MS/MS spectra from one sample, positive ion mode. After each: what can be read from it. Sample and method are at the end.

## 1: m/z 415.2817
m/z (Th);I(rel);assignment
107.0868;66;
119.0850;115;C9H11+
121.0998;89;
123.1175;58;C9H15+
133.0987;94;
145.1000;47;C11H13+
147.1156;151;C11H15+
149.1315;92;C11H17+
161.1304;130;
173.1311;47;
175.1485;56;C13H19+
187.1481;63;C14H19+
189.1619;87;
195.1393;69;
247.1671;47;C14H24NaO2+ (C10H16O2 lost)
339.2677;79;
357.2781;999;
358.2814;218;
375.2888;65;
381.3165;61;
413.2650;71;
415.2810;986;C24H40NaO4+ (precursor)
Best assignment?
[M+Na]+ of C24H40O4. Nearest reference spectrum ChenoDeoxyCholic acid, CC(CCC(=O)O)C1CCC2C3C(O)CC4CC(O)CCC4(C)C3CCC12C; the fit is partial, so an isomer is as likely. Could also be Deoxycholic acid (CC(CCC(=O)O)C1CCC2C3CCC4CC(O)CCC4(C)C3CC(O)C12C). Compound class: Lipids and lipid-like molecules / Steroids and steroid derivatives. RT 333 s.

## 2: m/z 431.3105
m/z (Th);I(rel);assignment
106.0494;253;C3H8NO3+
116.0337;122;C4H6NO3+
137.1334;52;C10H17+
145.0601;393;C5H9N2O3+
146.0643;66;
149.0936;45;
149.1378;57;
163.0721;238;C5H11N2O4+
163.1448;70;C7H19N2O2+
189.1271;64;C13H17O+
252.2674;77;C17H34N+ (C5H9NO6 lost)
280.2650;134;C18H34NO+ (C4H9NO5 lost)
281.2685;43;
298.2758;365;C18H36NO2+ (C4H7NO4 lost)
299.2770;81;
308.2586;136;C19H34NO2+ (C3H9NO4 lost)
326.2699;999;C19H36NO3+ (C3H7NO3 lost)
327.2734;258;
395.2943;161;
413.3011;696;C22H41N2O5+ (H2O lost)
414.2989;202;
431.3114;71;C22H43N2O6+ (precursor)
Annotation?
Ion C22H43N2O6+, likely [M+H]+ of C22H42N2O6; structure open. Likely class: Carboxylic acids and derivatives. Estimated probability 0.98. RT 417 s.
Chance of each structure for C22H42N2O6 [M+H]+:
  0.46 N-3-hydroxy-13-methyl-hexadecanoyl glycyl-serine, CC(C)CCCCCCCCCCCC(O)CC(=O)NCC(=O)NC(CO)C(=O)O
  0.04 CCCCCCCCCCCCCCC(O)CC(=O)NCC(=O)NC(CO)C(=O)O (in silico)
  0.50 none of these

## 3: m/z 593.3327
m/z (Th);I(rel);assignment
180.1024;351;C10H14NO2+
181.1055;51;
273.1604;47;C16H21N2O2+
299.1400;14;
301.1555;999;C17H21N2O3+
302.1581;257;
303.1678;51;
304.1722;16;
305.1862;76;C17H25N2O3+
306.1893;22;
466.2368;12;
591.3175;34;
593.3309;61;C33H45N4O6+ (precursor)
Annotation?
Ion C33H45N4O6+, likely [M+H]+ of C33H44N4O6; structure open. Likely class: Tetrapyrroles and derivatives. Estimated probability 0.99. RT 450 s.
Chance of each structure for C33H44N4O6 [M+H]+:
  0.45 Urobilinogen, CCC1=C(C)C(Cc2[nH]c(Cc3[nH]c(CC4NC(=O)C(C)=C4CC)c(C)c3CCC(=O)O)c(CCC(=O)O)c2C)NC1=O
  0.55 none of these

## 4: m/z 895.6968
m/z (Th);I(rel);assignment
457.3343;45;C29H45O4+
458.3288;25;
459.3441;999;
460.3484;296;
461.3457;126;
464.3597;31;
895.6982;96;C54H96NaO8+ (precursor)
Best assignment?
Composition C54H96NaO8+; not identified further. Likely class: Steroids and steroid derivatives. Estimated probability 1.00. RT 357 s.

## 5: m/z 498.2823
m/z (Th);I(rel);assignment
98.9845;66;H4O4P+
106.0499;58;C3H8NO3+
109.0988;22;
151.1478;34;
155.0108;146;C3H8O5P+
173.0205;74;C3H10O6P+
186.0139;26;
257.2460;38;
260.0530;70;C6H15NO8P+
280.2649;28;
313.2737;999;C19H37O3+ (C3H8NO6P lost)
314.2765;193;
315.2803;55;
326.2675;79;C19H36NO3+ (C3H9O6P lost)
327.2693;42;
393.2395;354;C19H38O6P+ (C3H7NO3 lost)
394.2448;56;
480.2693;92;C22H43NO8P+ (H2O lost)
481.2735;65;
498.2824;137;C22H45NO9P+ (precursor)
Best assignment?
Composition C22H45NO9P+; not identified further. Likely class: Glycerophospholipids. Estimated probability 1.00. RT 396 s.

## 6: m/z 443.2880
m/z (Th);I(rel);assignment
153.0987;84;C6H14N2NaO+
205.1620;36;
235.1048;74;C10H16N2NaO3+
297.1705;42;C17H24NNaO2+•
343.1757;90;C18H26NNaO4+•
425.2685;78;
427.3553;41;
441.3032;46;
443.2888;999;C24H40N2NaO4+ (precursor)
Identity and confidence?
Composition C24H40N2NaO4+; not identified further. This ion alone may not settle the call. Estimated probability 0.92. RT 332 s.

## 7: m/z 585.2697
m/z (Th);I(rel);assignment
138.0566;34;
180.1010;38;
208.0588;49;
225.1025;96;C14H13N2O+
225.1462;43;
226.1097;31;
236.1142;49;C9H18NO6+
238.1100;200;C15H14N2O+•
239.1156;147;C12H17NO4+•
240.1174;55;
241.1341;41;C15H17N2O+
253.1337;999;C16H17N2O+
254.1380;249;
255.1117;31;
255.1390;58;
265.1323;33;
286.1387;39;
317.1500;47;C17H21N2O4+
345.1442;600;C18H21N2O5+
346.1479;62;
437.1898;83;
585.2703;320;C33H37N4O6+ (precursor)
Best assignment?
Ion C33H37N4O6+, likely [M+H]+ of C33H36N4O6; structure open. Likely class: Tetrapyrroles and derivatives. Estimated probability 0.94. RT 346 s.
Chance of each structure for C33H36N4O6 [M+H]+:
  0.07 C=CC1=C(C)C(=Cc2[nH]c(Cc3[nH]c(C=C4NC(=O)C(C)=C4CCC(=O)O)c(CCC(=O)O)c3C)c(C)c2C=C)NC1=O
  0.06 C=CC1=C(C)C(=O)NC1=Cc1[nH]c(Cc2[nH]c(C=C3NC(=O)C(C)=C3CCC(=O)O)c(CCC(=O)O)c2C)c(C)c1C=C
  0.05 C=CC1=C(C)C(=O)NC1=Cc1[nH]c(Cc2[nH]c(C=C3NC(=O)C(C)=C3CCC(=O)O)c(CCC(=O)O)c2C)c(C=C)c1C
  0.82 none of these

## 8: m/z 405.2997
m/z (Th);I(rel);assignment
151.0755;999;C9H11O2+
152.0804;104;
177.0909;47;C11H13O2+
191.1066;178;C12H15O2+
205.1227;72;C13H17O2+
341.1620;40;
387.2892;166;C25H39O3+ (H2O lost)
388.2903;39;
405.2950;48;C25H41O4+ (precursor)
Identity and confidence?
Composition C25H41O4+; not identified further. Likely class: Prenol lipids. Estimated probability 1.00. RT 418 s.

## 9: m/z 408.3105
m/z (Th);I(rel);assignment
105.0694;82;C8H9+
121.1018;111;C9H13+
145.1018;234;C11H13+
147.1166;91;C11H15+
149.1340;120;
159.1157;127;C12H15+
161.1355;110;
163.1490;114;C12H19+
173.1333;106;C13H17+
183.1120;87;
199.1503;107;
201.1604;109;
213.1606;90;
309.2575;334;C23H33+ (CH9NO4 lost)
310.2579;146;
337.2551;126;
355.2618;667;C24H35O2+ (2 H2O + NH3 lost)
356.2682;145;C24H36O2+•
373.2736;999;C24H37O3+ (H2O + NH3 lost)
374.2767;230;
391.2834;801;C24H39O4+ (NH3 lost)
392.2846;264;
Best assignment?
Composition C24H42NO4+; not identified further. Likely class: Steroids and steroid derivatives. Estimated probability 1.00. RT 338 s.

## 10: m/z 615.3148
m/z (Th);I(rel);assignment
146.0587;65;
148.0742;90;
202.0840;436;C10H13NNaO2+
203.0852;87;
249.1875;92;
311.1371;107;
313.1521;186;
314.1565;72;
315.1183;55;
315.1671;555;
316.1719;89;
323.2670;96;
327.1668;314;
328.1698;101;
359.2963;118;C24H39O2+
613.2981;290;
615.3134;999;C33H44N4NaO6+ (precursor)
What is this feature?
Ion C33H44N4NaO6+, likely [M+Na]+ of C33H44N4O6; structure open. Estimated probability 0.92. RT 452 s.
Chance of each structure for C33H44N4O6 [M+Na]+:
  0.14 C=CC1=C(C)C(Cc2[nH]c(CC3=C(CCC(=O)O)C(C)C(=CC4NC(=O)C(C)C4CC)N3)c(CCC(=O)O)c2C)NC1=O
  0.86 none of these

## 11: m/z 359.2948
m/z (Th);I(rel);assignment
95.0849;59;C7H11+
107.0853;154;C8H11+
109.1023;124;
121.1010;268;C9H13+
133.1008;100;C10H13+
135.1173;174;C10H15+
136.1193;82;
149.1320;313;C11H17+
151.1110;59;C10H15O+
163.1483;146;C12H19+ (C12H20O2 lost)
177.1268;117;C12H17O+ (C12H22O lost)
177.1650;149;
181.1223;60;C11H17O2+ (C13H22 lost)
189.1626;81;C14H21+ (C10H18O2 lost)
195.1383;131;C12H19O2+ (C12H20 lost)
203.1795;77;C15H23+ (C9H16O2 lost)
209.1529;87;C13H21O2+ (C11H18 lost)
249.1849;106;C16H25O2+ (C8H14 lost)
263.1998;93;C17H27O2+ (C7H12 lost)
323.2735;82;C24H35+ (2 H2O lost)
341.2831;147;C24H37O+ (H2O lost)
359.2946;999;C24H39O2+ (precursor)
Best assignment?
Composition C24H39O2+; not identified further. Estimated probability 1.00. RT 452 s.

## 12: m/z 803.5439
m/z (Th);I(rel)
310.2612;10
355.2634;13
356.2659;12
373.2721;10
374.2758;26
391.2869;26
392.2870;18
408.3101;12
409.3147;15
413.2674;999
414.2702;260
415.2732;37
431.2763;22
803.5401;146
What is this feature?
Composition C48H76NaO8+; not identified further. Likely class: Steroids and steroid derivatives. Estimated probability 1.00. RT 337 s.

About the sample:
Organism: Homo sapiens
MS platform: maXis
Study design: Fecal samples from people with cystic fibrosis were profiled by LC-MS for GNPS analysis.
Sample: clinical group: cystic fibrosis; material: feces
Dataset: CF Fecal study
Accession: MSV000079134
